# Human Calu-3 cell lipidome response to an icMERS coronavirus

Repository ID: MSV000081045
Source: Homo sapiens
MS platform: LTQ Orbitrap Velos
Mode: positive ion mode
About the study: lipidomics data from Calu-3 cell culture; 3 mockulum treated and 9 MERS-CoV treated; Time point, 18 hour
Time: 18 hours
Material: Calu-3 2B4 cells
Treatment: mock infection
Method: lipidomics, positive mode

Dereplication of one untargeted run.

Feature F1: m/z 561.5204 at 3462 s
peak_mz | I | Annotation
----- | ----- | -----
279.268 | 999 | C19H35O+
95.085 | 442 | C7H11+
121.101 | 385 | C9H13+
135.117 | 289 | C10H15+
109.101 | 262 | C8H13+
93.069 | 249 | C7H9+
97.064 | 240 | C6H9O+
97.101 | 223 | C7H13+
107.085 | 211 | C8H11+
561.525 | 142 | precursor
Assignment: Ion formula probably C37H69O3+. (p = 0.87)

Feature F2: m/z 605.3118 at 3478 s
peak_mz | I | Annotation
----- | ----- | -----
279.114 | 999 | C15H20O3P+
271.205 | 563 | C19H27O+
605.315 | 518 | precursor
335.177 | 439 | C19H28O3P+
215.143 | 270 | C15H19O+
223.052 | 248 | C11H12O3P+
297.124 | 141 | 
213.164 | 117 | C16H21+
243.174 | 99 | C17H23O+
343.085 | 94 | 
Assignment: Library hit: Bis (2,4-di-tert-butylphenyl) pentaerythritol diphosphite; C33H50O6P2; [M+H]+; CC(C)(C)c1ccc(OP2OCC3(CO2)COP(Oc2ccc(C(C)(C)C)cc2C(C)(C)C)OC3)c(C(C)(C)C)c1.

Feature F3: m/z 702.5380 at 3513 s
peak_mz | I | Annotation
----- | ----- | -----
339.289 | 999 | C21H39O3+
364.261 | 147 | C18H39NO4P+
266.284 | 101 | C18H36N+
311.258 | 59 | C19H35O3+
135.117 | 44 | C10H15+
95.085 | 39 | 
265.253 | 39 | 
121.101 | 39 | 
109.101 | 31 | 
247.242 | 30 | 
Assignment: Likely formula C39H76NO7P ([M+H]+, ion C39H77NO7P+). (p = 0.99)

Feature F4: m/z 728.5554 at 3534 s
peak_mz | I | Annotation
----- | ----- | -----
337.273 | 999 | C21H37O3+
339.289 | 346 | C21H39O3+
365.304 | 333 | C23H41O3+
392.292 | 184 | C20H43NO4P+
294.315 | 133 | C20H40N+
95.085 | 112 | C7H11+
364.261 | 86 | C18H39NO4P+
109.101 | 86 | C8H13+
121.101 | 61 | C9H13+
266.284 | 58 | C18H36N+
Assignment: Likely formula C41H78NO7P ([M+H]+, ion C41H79NO7P+). (p = 0.99)

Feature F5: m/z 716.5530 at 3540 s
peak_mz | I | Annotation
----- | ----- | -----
339.289 | 999 | C21H39O3+
353.304 | 336 | C22H41O3+
280.300 | 216 | C19H38N+
378.276 | 160 | C19H41NO4P+
95.085 | 120 | C7H11+
135.117 | 105 | C10H15+
121.101 | 104 | C9H13+
109.101 | 89 | C8H13+
97.101 | 81 | C7H13+
266.284 | 78 | C18H36N+
Assignment: Likely formula C40H78NO7P ([M+H]+, ion C40H79NO7P+). (p = 0.99)

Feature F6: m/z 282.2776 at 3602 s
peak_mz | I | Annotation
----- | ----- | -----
282.279 | 999 | precursor
247.242 | 465 | C18H31+ (loss of H2O + NH3)
265.252 | 369 | C18H33O+ (loss of NH3)
97.101 | 283 | C7H13+ (loss of C11H23NO)
135.117 | 210 | C10H15+ (loss of C8H21NO)
114.091 | 200 | C6H12NO+ (loss of C12H24)
149.132 | 197 | C11H17+ (loss of C7H19NO)
111.117 | 192 | C8H15+ (loss of C10H21NO)
95.085 | 160 | C7H11+ (loss of C11H25NO)
128.107 | 155 | C7H14NO+ (loss of C11H22)
Assignment: C18H35NO, seen as [M+H]+: FA 18:1 amide.

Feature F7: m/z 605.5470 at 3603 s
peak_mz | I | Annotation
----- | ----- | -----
95.085 | 999 | C7H11+
109.101 | 703 | C8H13+
97.101 | 469 | C7H13+
121.101 | 448 | C9H13+
135.117 | 436 | C10H15+
123.117 | 299 | C9H15+
605.550 | 275 | precursor
111.117 | 233 | C8H15+
149.132 | 188 | C11H17+
93.069 | 185 | C7H9+
Assignment: Likely formula C39H74O5 ([M+H-H2O]+, ion C39H73O4+). Likely class: Glycerolipids. (p = 0.95)

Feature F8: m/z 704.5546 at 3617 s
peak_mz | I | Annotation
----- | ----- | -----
313.273 | 999 | C19H37O3+
392.292 | 163 | C20H43NO4P+
341.305 | 158 | C21H41O3+
294.315 | 67 | C20H40N+
257.247 | 44 | C16H33O2+
184.073 | 35 | C5H15NO4P+
239.237 | 26 | C16H31O+
95.085 | 23 | C7H11+
364.261 | 23 | C18H39NO4P+
109.101 | 19 | C8H13+
Assignment: C39H78NO7P, seen as [M+H]+: PE O-34:1. Only the total of carbons and double bonds is known.

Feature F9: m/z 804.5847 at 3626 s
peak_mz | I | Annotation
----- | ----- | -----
385.273 | 999 | C25H37O3+
184.073 | 425 | C5H15NO4P+
420.323 | 265 | C22H47NO4P+
322.347 | 145 | C22H44N+
185.077 | 83 | 
93.070 | 64 | C7H9+
91.054 | 61 | C7H7+
119.085 | 59 | C9H11+
131.085 | 56 | C10H11+
95.085 | 48 | C7H11+
Assignment: Ion formula C47H83NO7P+; adduct and structure open. (p = 1.00)

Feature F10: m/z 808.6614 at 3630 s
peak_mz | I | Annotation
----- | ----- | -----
264.268 | 999 | C18H34N+
252.269 | 198 | C17H34N+
628.602 | 109 | C42H78NO2+ (loss of C6H12O6)
282.279 | 107 | C18H36NO+
630.618 | 56 | C42H80NO2+ (loss of C6H10O6)
184.073 | 46 | 
265.272 | 43 | 
616.603 | 30 | 
266.284 | 25 | 
646.613 | 21 | 
Assignment: hexosylceramide; HexCer 18:1;O2/24:2; C48H89NO8; [M+H]+. Double-bond positions are not determined.

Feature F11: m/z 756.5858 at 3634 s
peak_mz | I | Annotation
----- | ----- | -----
367.320 | 999 | C23H43O3+
339.289 | 321 | C21H39O3+
390.277 | 164 | C20H41NO4P+
292.299 | 91 | C20H38N+
95.085 | 51 | C7H11+
418.308 | 51 | C22H45NO4P+
293.283 | 43 | C20H37O+
135.117 | 41 | C10H15+
97.101 | 37 | 
121.101 | 36 | 
Assignment: Ion formula C43H83NO7P+; adduct and structure open. (p = 0.99)

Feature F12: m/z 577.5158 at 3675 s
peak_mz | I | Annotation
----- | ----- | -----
95.085 | 999 | C7H11+
109.101 | 689 | C8H13+
97.101 | 403 | C7H13+
121.101 | 322 | C9H13+
135.117 | 319 | C10H15+
123.117 | 295 | C9H15+
577.518 | 268 | precursor
149.132 | 170 | C11H17+
111.117 | 151 | C8H15+
265.253 | 148 | C18H33O+
Assignment: Ion formula C37H69O4+; adduct and structure open. (p = 1.00)

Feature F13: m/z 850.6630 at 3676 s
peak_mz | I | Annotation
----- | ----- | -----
184.073 | 999 | C5H15NO4P+
850.671 | 222 | precursor
185.077 | 47 | 
125.000 | 40 | 
104.107 | 13 | 
Assignment: Likely formula C50H92NO7P ([M+H]+, ion C50H93NO7P+). (p = 0.91)

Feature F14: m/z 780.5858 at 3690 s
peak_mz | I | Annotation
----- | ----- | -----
361.273 | 999 | C23H37O3+
420.323 | 432 | C22H47NO4P+
322.346 | 266 | C22H44N+
389.305 | 213 | C25H41O3+
203.179 | 201 | C15H23+
119.085 | 160 | C9H11+
133.101 | 120 | C10H13+
129.055 | 117 | C6H9O3+
95.085 | 111 | C7H11+
121.101 | 106 | C9H13+
Assignment: Ion formula C45H83NO7P+; adduct and structure open. Likely class: Glycerophospholipids. (p = 1.00)

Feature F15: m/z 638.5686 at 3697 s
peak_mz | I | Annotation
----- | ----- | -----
339.289 | 999 | C21H39O3+
283.263 | 334 | C18H35O2+
310.311 | 317 | C20H40NO+
311.291 | 244 | 
620.631 | 229 | 
311.316 | 181 | 
603.537 | 170 | C39H71O4+ (loss of H2O + NH3)
582.246 | 127 | 
265.253 | 123 | C18H33O+
372.366 | 116 | 
Assignment: Ion formula C39H76NO5+; adduct and structure open. (p = 1.00)

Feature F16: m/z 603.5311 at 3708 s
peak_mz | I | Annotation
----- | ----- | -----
603.532 | 999 | precursor
95.085 | 587 | C7H11+
135.117 | 459 | C10H15+
109.101 | 451 | C8H13+
121.101 | 439 | C9H13+
265.252 | 412 | C18H33O+
97.101 | 336 | C7H13+
149.132 | 243 | C11H17+
247.242 | 201 | C18H31+
123.117 | 192 | C9H15+
Assignment: Likely formula C39H72O5 ([M+H-H2O]+, ion C39H71O4+). Likely class: Glycerolipids. (p = 0.96)

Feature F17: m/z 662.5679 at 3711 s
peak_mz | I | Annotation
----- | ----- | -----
341.304 | 999 | C21H41O3+
203.179 | 208 | C15H23+
269.226 | 142 | C20H29+
95.085 | 135 | C7H11+
287.237 | 130 | C20H31O+
361.274 | 115 | C23H37O3+
109.101 | 89 | C8H13+
133.101 | 84 | C10H13+
121.101 | 77 | C9H13+
119.085 | 74 | C9H11+
Assignment: [M+NH4]+ of DG 18:0_20:4, C41H72O5 (rule-based lipid annotation).

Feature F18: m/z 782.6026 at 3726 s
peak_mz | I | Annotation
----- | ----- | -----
391.320 | 999 | C25H43O3+
363.289 | 827 | C23H39O3+
392.292 | 169 | C20H43NO4P+
420.323 | 159 | C22H47NO4P+
95.085 | 93 | C7H11+
146.982 | 79 | 
294.315 | 77 | C20H40N+
184.073 | 74 | C5H15NO4P+
322.346 | 67 | C22H44N+
599.500 | 57 | 
Assignment: Ion formula C45H85NO7P+; adduct and structure open. (p = 0.97)

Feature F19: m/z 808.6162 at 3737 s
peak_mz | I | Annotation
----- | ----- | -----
417.336 | 999 | C27H45O3+
363.289 | 337 | C23H39O3+
392.292 | 205 | C20H43NO4P+
184.073 | 162 | C5H15NO4P+
294.315 | 106 | C20H40N+
95.085 | 100 | C7H11+
121.101 | 80 | C9H13+
146.982 | 73 | 
446.339 | 70 | C24H49NO4P+
135.117 | 56 | C10H15+
Assignment: Ion formula C47H87NO7P+; adduct and structure open. (p = 0.98)

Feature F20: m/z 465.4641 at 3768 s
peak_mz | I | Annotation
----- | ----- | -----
465.466 | 999 | precursor
411.419 | 517 | C27H55O2+ (loss of C4H6)
95.085 | 109 | C7H11+
109.101 | 96 | C8H13+
97.101 | 92 | C7H13+
123.117 | 59 | C9H15+
111.116 | 57 | C8H15+
137.132 | 36 | C10H17+
139.112 | 35 | C9H15O+
153.127 | 32 | C10H17O+
Assignment: Ion formula probably C31H61O2+. This ion alone may not settle the call. (p = 0.83)

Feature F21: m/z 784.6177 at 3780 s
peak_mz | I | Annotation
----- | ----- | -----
339.289 | 999 | C21H39O3+
395.351 | 392 | C25H47O3+
446.339 | 177 | C24H49NO4P+
367.320 | 165 | C23H43O3+
421.367 | 89 | C27H49O3+
184.073 | 68 | C5H15NO4P+
348.362 | 67 | C24H46N+
390.276 | 62 | C20H41NO4P+
95.085 | 44 | C7H11+
135.117 | 38 | 
Assignment: Lipid PE O-40:3 (C45H86NO7P, [M+H]+); chains and positions are not fixed. (p = 0.99)

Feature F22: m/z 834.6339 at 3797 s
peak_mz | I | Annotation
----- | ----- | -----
184.073 | 999 | C5H15NO4P+
361.273 | 741 | C23H37O3+
474.370 | 333 | C26H53NO4P+
376.393 | 180 | C26H50N+
203.179 | 136 | C15H23+
185.077 | 117 | 
119.085 | 97 | C9H11+
129.054 | 81 | C6H9O3+
133.101 | 75 | C10H13+
269.226 | 64 | C20H29+
Assignment: Ion formula C49H89NO7P+; adduct and structure open. (p = 0.93)

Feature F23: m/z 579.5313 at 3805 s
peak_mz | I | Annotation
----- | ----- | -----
579.533 | 999 | precursor
95.085 | 278 | C7H11+
109.101 | 215 | C8H13+
123.117 | 135 | C9H15+
97.101 | 119 | C7H13+
239.237 | 116 | C16H31O+
267.268 | 70 | C18H35O+
137.132 | 68 | C10H17+
111.117 | 62 | C8H15+
151.148 | 28 | C11H19+
Assignment: Ion formula C37H71O4+; adduct and structure open. Likely class: Glycerolipids. (p = 1.00)

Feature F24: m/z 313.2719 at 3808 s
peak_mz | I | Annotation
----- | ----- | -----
313.273 | 999 | precursor
95.085 | 185 | C7H11+
257.247 | 164 | C16H33O2+ (loss of C3H4O)
109.101 | 123 | C8H13+
123.117 | 68 | C9H15+ (loss of C10H22O3)
97.101 | 63 | C7H13+
239.236 | 49 | C16H31O+ (loss of C3H6O2)
103.075 | 34 | C5H11O2+
137.132 | 24 | C10H17+ (loss of C9H20O3)
111.116 | 19 | C8H15+
Assignment: Ion formula C19H37O3+; adduct and structure open. (p = 1.00)

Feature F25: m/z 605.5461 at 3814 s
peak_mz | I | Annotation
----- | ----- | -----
605.550 | 999 | precursor
95.085 | 506 | C7H11+
109.101 | 384 | C8H13+
97.101 | 287 | C7H13+
135.117 | 205 | C10H15+
123.117 | 198 | C9H15+
121.101 | 194 | C9H13+
265.252 | 182 | C18H33O+
111.117 | 146 | C8H15+
149.132 | 109 | C11H17+
Assignment: Likely formula C39H74O5 ([M+H-H2O]+, ion C39H73O4+). Likely class: Glycerolipids. (p = 0.95)

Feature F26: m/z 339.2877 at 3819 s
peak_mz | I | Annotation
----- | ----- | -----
339.289 | 999 | precursor
95.085 | 653 | C7H11+
121.101 | 525 | C9H13+
135.117 | 489 | C10H15+
97.101 | 489 | C7H13+
109.101 | 426 | C8H13+
107.085 | 245 | C8H11+
149.132 | 228 | C11H17+ (loss of C10H22O3)
93.069 | 225 | C7H9+
111.117 | 186 | C8H15+
Assignment: Ion formula C21H39O3+; adduct and structure open. (p = 1.00)

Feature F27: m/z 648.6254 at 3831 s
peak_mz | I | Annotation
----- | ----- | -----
264.268 | 999 | C18H34N+
266.284 | 234 | C18H36N+
109.101 | 190 | C8H13+
282.278 | 177 | C18H36NO+
252.268 | 158 | C17H34N+
97.101 | 151 | C7H13+
95.085 | 151 | C7H11+
123.117 | 99 | C9H15+
630.609 | 94 | 
111.117 | 81 | C8H15+
Assignment: ceramide; Cer 18:1;O2/24:1; C42H81NO3; [M+H]+.

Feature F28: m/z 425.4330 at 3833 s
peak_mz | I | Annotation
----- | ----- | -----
425.435 | 999 | precursor
103.075 | 475 | C5H11O2+
97.101 | 315 | C7H13+
139.112 | 295 | C9H15O+
135.117 | 294 | C10H15+
149.132 | 292 | C11H17+
95.085 | 265 | C7H11+
121.101 | 235 | C9H13+
125.096 | 231 | C8H13O+
153.127 | 217 | C10H17O+
Assignment: Ion formula C28H57O2+; adduct and structure open. (p = 0.98)

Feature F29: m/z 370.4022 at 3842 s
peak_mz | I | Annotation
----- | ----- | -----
282.315 | 999 | C19H40N+ (loss of C5H12O)
300.325 | 819 | C19H42NO+ (loss of C5H10)
370.403 | 750 | precursor
284.330 | 97 | C19H42N+ (loss of C5H10O)
352.392 | 52 | C24H50N+ (loss of H2O)
283.323 | 44 | 
326.377 | 40 | C22H48N+ (loss of C2H4O)
268.299 | 32 | 
100.112 | 19 | 
114.128 | 14 | 
Assignment: Ion formula C24H52NO+; adduct and structure open. (p = 0.99)

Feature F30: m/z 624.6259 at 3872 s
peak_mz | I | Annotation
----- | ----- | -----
606.618 | 999 | C40H80NO2+ (loss of H2O)
284.295 | 350 | C18H38NO+
340.357 | 170 | C22H46NO+
266.284 | 167 | C18H36N+
268.300 | 126 | C18H38N+
302.305 | 79 | C18H40NO2+
588.607 | 67 | C40H78NO+ (loss of 2 H2O)
607.620 | 52 | 
95.085 | 21 | C7H11+
356.354 | 18 | 
Assignment: C40H81NO3, seen as [M+H]+: Cer 40:0;O2.

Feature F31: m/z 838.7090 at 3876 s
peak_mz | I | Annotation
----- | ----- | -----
292.299 | 999 | C20H38N+
280.300 | 196 | C19H38N+
658.649 | 153 | C44H84NO2+ (loss of C6H12O6)
310.310 | 90 | C20H40NO+
660.665 | 71 | C44H86NO2+ (loss of C6H10O6)
655.619 | 45 | 
656.631 | 37 | 
676.660 | 36 | 
646.650 | 36 | 
384.383 | 31 | 
Assignment: Likely formula C50H95NO8 ([M+H]+, ion C50H96NO8+). (p = 0.98)

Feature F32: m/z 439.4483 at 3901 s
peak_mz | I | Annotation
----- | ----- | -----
103.075 | 999 | C5H11O2+
97.101 | 783 | C7H13+
135.117 | 636 | C10H15+
327.078 | 632 | 
95.085 | 605 | C7H11+
121.101 | 548 | C9H13+
149.132 | 523 | C11H17+
139.112 | 449 | C9H15O+
117.091 | 425 | C6H13O2+
109.101 | 399 | C8H13+
Assignment: Likely formula C29H58O2 ([M+H]+, ion C29H59O2+). (p = 0.95).
Chance of each structure for C29H58O2 [M+H]+: Methyl octacosanoate, CCCCCCCCCCCCCCCCCCCCCCCCCCCC(=O)OC (0.24); ethyl heptacosanoate, CCCCCCCCCCCCCCCCCCCCCCCCCCC(=O)OCC (0.04); pentyl tetracosanoate, CCCCCCCCCCCCCCCCCCCCCCCC(=O)OCCCCC (0.04); not listed (0.68)

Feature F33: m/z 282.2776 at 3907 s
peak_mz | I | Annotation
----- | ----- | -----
282.279 | 999 | precursor
247.242 | 597 | C18H31+ (loss of H2O + NH3)
97.101 | 559 | C7H13+ (loss of C11H23NO)
265.252 | 438 | C18H33O+ (loss of NH3)
135.117 | 408 | C10H15+ (loss of C8H21NO)
114.091 | 371 | C6H12NO+ (loss of C12H24)
149.132 | 344 | C11H17+ (loss of C7H19NO)
111.117 | 338 | C8H15+ (loss of C10H21NO)
95.085 | 322 | C7H11+ (loss of C11H25NO)
121.101 | 303 | C9H13+ (loss of C9H23NO)
Assignment: C18H35NO, seen as [M+H]+: FA 18:1 amide.

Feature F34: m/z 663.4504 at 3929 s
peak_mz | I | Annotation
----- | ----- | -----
495.265 | 999 | C30H40O4P+ (loss of C12H24)
551.328 | 492 | C34H48O4P+ (loss of C8H16)
439.203 | 185 | C26H32O4P+
607.390 | 103 | C38H56O4P+ (loss of C4H8)
264.268 | 58 | 
292.300 | 43 | 
278.284 | 42 | 
293.303 | 33 | 
265.272 | 32 | 
279.287 | 31 | 
Assignment: Level 2: Tris(2,4-di-tert-butylphenyl)phosphate | C42H63O4P | [M+H]+ | CC(C)(C)c1ccc(OP(=O)(Oc2ccc(C(C)(C)C)cc2C(C)(C)C)Oc2ccc(C(C)(C)C)cc2C(C)(C)C)c(C(C)(C)C)c1

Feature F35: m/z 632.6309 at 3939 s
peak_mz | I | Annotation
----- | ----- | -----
264.268 | 999 | C18H34N+
282.279 | 215 | C18H36NO+
252.269 | 117 | C17H34N+
265.272 | 90 | 
632.630 | 72 | precursor
614.623 | 35 | 
368.389 | 28 | 
283.282 | 20 | 
602.623 | 17 | 
292.300 | 14 | 
Assignment: Lipid: Cer 18:1;O2/24:0 (C42H83NO3, [M+H-H2O]+).

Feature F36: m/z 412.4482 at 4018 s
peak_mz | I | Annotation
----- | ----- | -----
300.326 | 999 | C19H42NO+ (loss of C8H16)
412.450 | 818 | precursor
282.315 | 675 | C19H40N+ (loss of C8H18O)
284.331 | 304 | C19H42N+ (loss of C8H16O)
283.323 | 93 | 
368.424 | 37 | 
268.300 | 14 | 
Assignment: Likely formula C27H58NO ([M]+, ion C27H58NO+). Likely class: Organonitrogen compounds. (p = 0.92)

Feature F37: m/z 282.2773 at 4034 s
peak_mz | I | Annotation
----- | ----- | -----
282.279 | 999 | precursor
97.101 | 856 | C7H13+ (loss of C11H23NO)
135.117 | 644 | C10H15+ (loss of C8H21NO)
247.242 | 632 | C18H31+ (loss of H2O + NH3)
114.091 | 565 | C6H12NO+ (loss of C12H24)
95.085 | 537 | C7H11+ (loss of C11H25NO)
121.101 | 498 | C9H13+ (loss of C9H23NO)
149.132 | 479 | C11H17+ (loss of C7H19NO)
111.117 | 464 | C8H15+ (loss of C10H21NO)
265.252 | 441 | C18H33O+ (loss of NH3)
Assignment: [M+H]+ of FA 18:1 amide, C18H35NO; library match, given at the level the spectrum supports.

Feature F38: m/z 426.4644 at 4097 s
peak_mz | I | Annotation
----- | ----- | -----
426.466 | 999 | precursor
338.378 | 812 | C23H48N+ (loss of C5H12O)
356.388 | 619 | C23H50NO+ (loss of C5H10)
340.393 | 71 | C23H50N+ (loss of C5H10O)
339.386 | 67 | 
382.440 | 32 | 
324.362 | 21 | 
114.127 | 11 | 
100.112 | 10 | 
128.143 | 10 | 
Assignment: Ion formula C28H60NO+; adduct and structure open. (p = 0.98)
